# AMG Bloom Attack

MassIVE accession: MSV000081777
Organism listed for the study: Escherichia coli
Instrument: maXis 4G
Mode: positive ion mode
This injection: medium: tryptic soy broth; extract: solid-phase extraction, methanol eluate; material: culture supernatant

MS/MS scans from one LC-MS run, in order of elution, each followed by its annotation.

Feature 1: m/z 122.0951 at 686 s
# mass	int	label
105.068	1000	C8H9+ loss of NH3
122.094	208
103.053	104
79.050	67
106.070	49
Assignment: The ion is C8H12N+.

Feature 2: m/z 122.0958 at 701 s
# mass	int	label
105.069	1000	C8H9+ loss of NH3
122.094	248
106.069	81
94.940	62
Assignment: The ion is C8H12N+.

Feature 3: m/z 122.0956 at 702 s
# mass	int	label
105.069	1000	C8H9+ loss of NH3
122.096	159	C8H12N+ (precursor)
106.071	150
103.050	62
Assignment: The ion is C8H12N+. Class: Benzene and substituted derivatives.

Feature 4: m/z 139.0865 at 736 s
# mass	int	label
139.087	1000	C7H11N2O+ (precursor)
121.075	548	C7H9N2+ loss of H2O
136.050	108
111.965	84
116.972	69
122.079	69
93.041	63
111.944	60
80.048	57
109.078	54
111.052	48
Assignment: Ion C7H11N2O+, likely [M+H]+ of C7H10N2O; structure open.
Structure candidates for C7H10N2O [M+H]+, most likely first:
  3-(2-methyl-1H-imidazol-5-yl)prop-2-en-1-ol, Cc1ncc(C=CCO)[nH]1, p=0.20
  (5-cyclopropyl-1H-imidazol-2-yl)methanol, OCc1ncc(C2CC2)[nH]1, p=0.07
  2-(4-amino-2-pyridinyl)ethanol, Nc1ccnc(CCO)c1, p=0.03
  other, p=0.70

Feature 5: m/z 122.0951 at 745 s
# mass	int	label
105.069	1000	C8H9+ loss of NH3
122.097	287
113.964	161
99.946	90
84.959	86
106.083	50
Assignment: The ion is C8H12N+. Class: Benzene and substituted derivatives.

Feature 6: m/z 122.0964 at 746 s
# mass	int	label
105.069	1000	C8H9+ loss of NH3
122.095	341	C8H12N+ (precursor)
79.055	121	C6H7+ loss of C2H5N
95.055	121
88.020	79
106.073	79
113.956	48
98.990	41
Assignment: The ion is C8H12N+. Class: Benzene and substituted derivatives.

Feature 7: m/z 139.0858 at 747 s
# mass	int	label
139.086	1000	C7H11N2O+ (precursor)
121.075	321	C7H9N2+ loss of H2O
109.075	84	C6H9N2+ loss of CH2O
96.067	43
137.038	35
84.044	27	C4H6NO+ loss of C3H5N
131.978	24
115.963	17
125.034	12
Assignment: Ion C7H11N2O+, likely [M+H]+ of C7H10N2O; structure open.
Structure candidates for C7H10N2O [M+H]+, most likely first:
  2-(3-methylpyrazin-2-yl)ethanol, Cc1nccnc1CCO, p=0.15
  2-(6-methylpyrazin-2-yl)ethanol, Cc1cncc(CCO)n1, p=0.15
  2-(5-methylpyrazin-2-yl)ethanol, Cc1cnc(CCO)cn1, p=0.05
  3-(2-methyl-1H-imidazol-5-yl)prop-2-en-1-ol, Cc1ncc(C=CCO)[nH]1, p=0.03
  other, p=0.62

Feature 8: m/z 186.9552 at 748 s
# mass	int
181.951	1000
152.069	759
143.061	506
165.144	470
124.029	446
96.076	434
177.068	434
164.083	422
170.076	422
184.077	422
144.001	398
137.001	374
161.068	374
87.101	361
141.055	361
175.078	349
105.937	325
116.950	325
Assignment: Unassigned.

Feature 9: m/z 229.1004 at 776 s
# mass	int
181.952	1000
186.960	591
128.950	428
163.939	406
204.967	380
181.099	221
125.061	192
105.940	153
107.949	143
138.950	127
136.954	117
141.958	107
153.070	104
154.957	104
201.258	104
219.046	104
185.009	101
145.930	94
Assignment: Not annotated.

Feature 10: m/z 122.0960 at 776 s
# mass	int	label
105.069	1000	C8H9+ loss of NH3
122.096	164	C8H12N+ (precursor)
119.016	83
112.961	45
97.953	40
103.053	33
Assignment: The ion is C8H12N+.

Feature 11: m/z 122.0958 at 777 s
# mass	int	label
105.069	1000	C8H9+ loss of NH3
122.092	159
106.071	135
109.001	87
93.057	79
77.037	59	C6H5+ loss of C2H7N
105.933	51
105.046	46
Assignment: The ion is C8H12N+. Class: Benzene and substituted derivatives.
